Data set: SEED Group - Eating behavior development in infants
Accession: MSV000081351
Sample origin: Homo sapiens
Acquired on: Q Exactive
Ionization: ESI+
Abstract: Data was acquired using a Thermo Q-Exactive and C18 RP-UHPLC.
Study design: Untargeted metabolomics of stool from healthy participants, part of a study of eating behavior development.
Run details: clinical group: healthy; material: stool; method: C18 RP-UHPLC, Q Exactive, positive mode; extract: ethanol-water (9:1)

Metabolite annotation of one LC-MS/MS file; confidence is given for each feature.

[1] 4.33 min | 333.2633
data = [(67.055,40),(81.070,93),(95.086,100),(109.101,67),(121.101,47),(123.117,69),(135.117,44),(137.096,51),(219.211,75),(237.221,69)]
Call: Likely formula C18H36O5 ([M+H]+, ion C18H37O5+).
Peaks: 237.221 C16H29O+ (C2H8O4 lost); 219.211 C16H27+; 137.096 C9H13O+; 135.117 C10H15+; 123.117 C9H15+; 121.101 C9H13+; 109.101 C8H13+; 95.086 C7H11+; 81.070 C6H9+; 67.055 C5H7+

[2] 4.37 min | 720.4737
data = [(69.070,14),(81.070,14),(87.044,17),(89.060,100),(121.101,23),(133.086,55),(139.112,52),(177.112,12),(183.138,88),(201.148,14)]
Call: Likely formula C33H66O15 ([M+NH4]+, ion C33H70NO15+).
Peaks: 201.148 C11H21O3+; 183.138 C11H19O2+; 177.112 C8H17O4+; 139.112 C9H15O+; 121.101 C9H13+; 89.060 C4H9O2+; 87.044 C4H7O2+; 81.070 C6H9+; 69.070 C5H9+

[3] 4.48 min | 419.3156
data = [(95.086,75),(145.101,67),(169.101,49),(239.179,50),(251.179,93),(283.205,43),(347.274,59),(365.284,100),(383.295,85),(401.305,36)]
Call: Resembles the [M+H-H2O]+ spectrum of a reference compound (CC(CCC(O)CCO)C1CCC2C3C(O)CC4CC(O)CCC4(C)C3CC(O)C12C, m/z 421.3312); the precursor differs by -H2. 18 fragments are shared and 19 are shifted. Ion formula C26H43O4+. The formula is firmer than the structure.
Peaks: 383.295 C26H39O2+ (2 H2O lost); 365.284 C26H37O+ (3 H2O lost); 347.274 C26H35+ (H8O4 lost); 169.101 C13H13+; 145.101 C11H13+; 95.086 C7H11+

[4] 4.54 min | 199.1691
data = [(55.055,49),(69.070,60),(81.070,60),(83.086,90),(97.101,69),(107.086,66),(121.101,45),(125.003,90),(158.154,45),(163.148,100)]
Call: Composition C12H23O2+; not identified further.
Peaks: 163.148 C12H19+ (2 H2O lost); 121.101 C9H13+ (C3H10O2 lost); 107.086 C8H11+ (C4H12O2 lost); 97.101 C7H13+; 83.086 C6H11+; 81.070 C6H9+; 69.070 C5H9+; 55.055 C4H7+

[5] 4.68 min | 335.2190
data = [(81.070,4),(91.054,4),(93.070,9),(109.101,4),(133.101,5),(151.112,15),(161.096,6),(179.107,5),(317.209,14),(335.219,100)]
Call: Likely formula C18H32O4 ([M+Na]+, ion C18H32NaO4+).
Peaks: 335.219 precursor; 317.209 C18H30NaO3+ (H2O lost); 179.107 C11H15O2+; 161.096 C11H13O+; 151.112 C10H15O+; 109.101 C8H13+; 93.070 C7H9+; 91.054 C7H7+; 81.070 C6H9+

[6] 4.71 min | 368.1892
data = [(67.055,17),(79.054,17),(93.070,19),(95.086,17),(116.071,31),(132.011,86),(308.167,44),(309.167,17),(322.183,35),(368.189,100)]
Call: Likely formula C19H29NO4S ([M+H]+, ion C19H30NO4S+).
Peaks: 368.189 precursor; 322.183 C18H28NO2S+ (CH2O2 lost); 308.167 C17H26NO2S+ (C2H4O2 lost); 132.011 C4H6NO2S+; 116.071 C5H10NO2+; 95.086 C7H11+; 93.070 C7H9+; 79.054 C6H7+; 67.055 C5H7+

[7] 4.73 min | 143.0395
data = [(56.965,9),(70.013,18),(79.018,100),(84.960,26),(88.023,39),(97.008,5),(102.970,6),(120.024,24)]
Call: No annotation.

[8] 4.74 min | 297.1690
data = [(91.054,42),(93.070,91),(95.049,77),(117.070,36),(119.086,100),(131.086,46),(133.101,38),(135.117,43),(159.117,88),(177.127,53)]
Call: Precursor ion composition C16H25O5+; no structure assigned.
Peaks: 177.127 C12H17O+; 159.117 C12H15+; 135.117 C10H15+; 131.086 C10H11+; 119.086 C9H11+; 117.070 C9H9+; 95.049 C6H7O+; 93.070 C7H9+; 91.054 C7H7+

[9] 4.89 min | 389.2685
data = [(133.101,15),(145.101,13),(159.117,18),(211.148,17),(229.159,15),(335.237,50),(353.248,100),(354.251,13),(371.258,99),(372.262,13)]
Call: [M+H-2H2O]+ of 3alpha,6beta,7beta,12alpha-Tetrahydroxy-5beta-cholan-24-oic Acid (C24H40O6); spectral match. CC(CCC(=O)O)C1CCC2C3C(O)C(O)C4CC(O)CCC4(C)C3CC(O)C12C.
Peaks: 371.258 C24H35O3+ (H2O lost); 353.248 C24H33O2+ (2 H2O lost); 335.237 C24H31O+ (3 H2O lost); 229.159 C16H21O+; 211.148 C16H19+; 159.117 C12H15+; 145.101 C11H13+

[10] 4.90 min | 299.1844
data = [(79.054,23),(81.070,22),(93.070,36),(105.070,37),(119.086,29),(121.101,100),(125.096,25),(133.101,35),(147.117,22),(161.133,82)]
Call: Likely formula C16H26O5 ([M+H]+, ion C16H27O5+).
Peaks: 161.133 C12H17+; 147.117 C11H15+; 125.096 C8H13O+; 121.101 C9H13+; 119.086 C9H11+; 105.070 C8H9+; 93.070 C7H9+; 81.070 C6H9+; 79.054 C6H7+

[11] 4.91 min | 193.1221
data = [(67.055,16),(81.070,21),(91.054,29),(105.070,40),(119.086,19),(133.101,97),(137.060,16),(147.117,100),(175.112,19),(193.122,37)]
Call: Composition C12H17O2+; not identified further.
Peaks: 193.122 precursor; 175.112 C12H15O+ (H2O lost); 147.117 C11H15+ (CH2O2 lost); 137.060 C8H9O2+ (C4H8 lost); 119.086 C9H11+ (C3H6O2 lost); 105.070 C8H9+ (C4H8O2 lost); 91.054 C7H7+; 81.070 C6H9+; 67.055 C5H7+

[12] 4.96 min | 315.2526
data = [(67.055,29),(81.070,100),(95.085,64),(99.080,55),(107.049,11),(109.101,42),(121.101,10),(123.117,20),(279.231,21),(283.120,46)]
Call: Likely formula C18H34O4 ([M+H]+, ion C18H35O4+). Class: Fatty Acyls.
Peaks: 279.231 C18H31O2+ (2 H2O lost); 123.117 C9H15+; 121.101 C9H13+; 109.101 C8H13+; 107.049 C7H7O+; 99.080 C6H11O+; 95.085 C7H11+; 81.070 C6H9+; 67.055 C5H7+

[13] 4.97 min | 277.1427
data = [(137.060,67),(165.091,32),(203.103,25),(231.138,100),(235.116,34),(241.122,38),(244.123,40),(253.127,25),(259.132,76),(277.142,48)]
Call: Best formula C16H20O4 as [M+H]+; not identified further.
Peaks: 277.142 precursor; 259.132 C16H19O3+ (H2O lost); 241.122 C16H17O2+ (2 H2O lost); 231.138 C15H19O2+ (CH2O2 lost); 165.091 C10H13O2+; 137.060 C8H9O2+

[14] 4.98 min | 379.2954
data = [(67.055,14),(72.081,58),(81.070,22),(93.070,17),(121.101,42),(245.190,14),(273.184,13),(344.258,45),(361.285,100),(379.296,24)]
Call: Likely formula C22H38N2O3 ([M+H]+, ion C22H39N2O3+).
Peaks: 379.296 precursor; 361.285 C22H37N2O2+ (H2O lost); 344.258 C22H34NO2+ (H2O + NH3 lost); 245.190 C17H25O+; 121.101 C9H13+; 93.070 C7H9+; 81.070 C6H9+; 72.081 C4H10N+; 67.055 C5H7+

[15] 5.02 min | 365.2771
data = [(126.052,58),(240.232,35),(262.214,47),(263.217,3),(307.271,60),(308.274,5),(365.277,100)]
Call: [M+Na]+ of C19H38N2O3: Lauramidopropyl betaine, CCCCCCCCCCCC(=O)NCCC[N+](C)(C)CC(=O)[O-], or an isomer much like it.
Possible structures for C19H38N2O3 [M+Na]+ (probability): Lauramidopropyl betaine, CCCCCCCCCCCC(=O)NCCC[N+](C)(C)CC(=O)[O-] (94%); not listed (6%)
Peaks: 365.277 precursor; 307.271 C17H36N2NaO+ (C2H2O2 lost); 262.214 C15H29NNaO+; 240.232 C15H30NO+; 126.052 C4H9NNaO2+

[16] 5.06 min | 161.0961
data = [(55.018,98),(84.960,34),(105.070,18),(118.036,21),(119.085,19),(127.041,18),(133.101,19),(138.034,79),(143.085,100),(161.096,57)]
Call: Composition C11H13O+; not identified further.
Possible structures for C11H12O [M+H]+ (probability): C=C1C=CC(=O)CC=CC=CC1 (15%); not listed (85%)
Peaks: 161.096 precursor; 143.085 C11H11+ (H2O lost); 119.085 C9H11+ (C2H2O lost); 105.070 C8H9+ (C3H4O lost); 55.018 C3H3O+

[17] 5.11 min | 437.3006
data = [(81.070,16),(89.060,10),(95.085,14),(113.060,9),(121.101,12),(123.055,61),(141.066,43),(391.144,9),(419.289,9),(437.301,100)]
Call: Likely formula C24H40N2O5 ([M+H]+, ion C24H41N2O5+).
Peaks: 437.301 precursor; 419.289 C24H39N2O4+ (H2O lost); 141.066 C6H9N2O2+; 123.055 C6H7N2O+; 121.101 C9H13+; 113.060 C6H9O2+; 95.085 C7H11+; 81.070 C6H9+

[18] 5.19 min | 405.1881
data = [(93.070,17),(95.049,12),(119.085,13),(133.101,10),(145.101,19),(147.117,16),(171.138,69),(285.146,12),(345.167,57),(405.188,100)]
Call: Likely formula C20H30O7 ([M+Na]+, ion C20H30NaO7+).
Possible structures for C20H30O7 [M+Na]+ (probability): C=CCCCC(OC(C)=O)C1OCC(C(=C)C)C(OC(C)=O)C1OC(C)=O (10%); not listed (90%)
Peaks: 405.188 precursor; 345.167 C18H26NaO5+ (C2H4O2 lost); 285.146 C16H22NaO3+; 171.138 C10H19O2+; 147.117 C11H15+; 145.101 C11H13+; 119.085 C9H11+; 95.049 C6H7O+; 93.070 C7H9+

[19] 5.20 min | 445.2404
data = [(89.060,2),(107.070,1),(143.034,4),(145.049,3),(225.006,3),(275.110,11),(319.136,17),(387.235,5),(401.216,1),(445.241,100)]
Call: Likely formula C20H38O9 ([M+Na]+, ion C20H38NaO9+). Class: Carboxylic acids and derivatives.
Possible structures for C20H38O9 [M+Na]+ (probability): CCCCCCCC(=O)OCCOCCOCCOCCOCCOCC(=O)O (49%); CCCCC(CC)C(=O)OCCOCCOCCOCCOCCOCC(=O)O (22%); not listed (29%)
Peaks: 445.241 precursor; 387.235 C18H36NaO7+ (C2H2O2 lost); 319.136 C12H24NaO8+; 275.110 C10H20NaO7+; 145.049 C6H9O4+; 143.034 C6H7O4+; 107.070 C4H11O3+; 89.060 C4H9O2+

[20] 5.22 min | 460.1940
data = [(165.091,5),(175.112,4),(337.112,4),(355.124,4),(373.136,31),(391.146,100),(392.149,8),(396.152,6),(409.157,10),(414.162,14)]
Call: Not annotated.
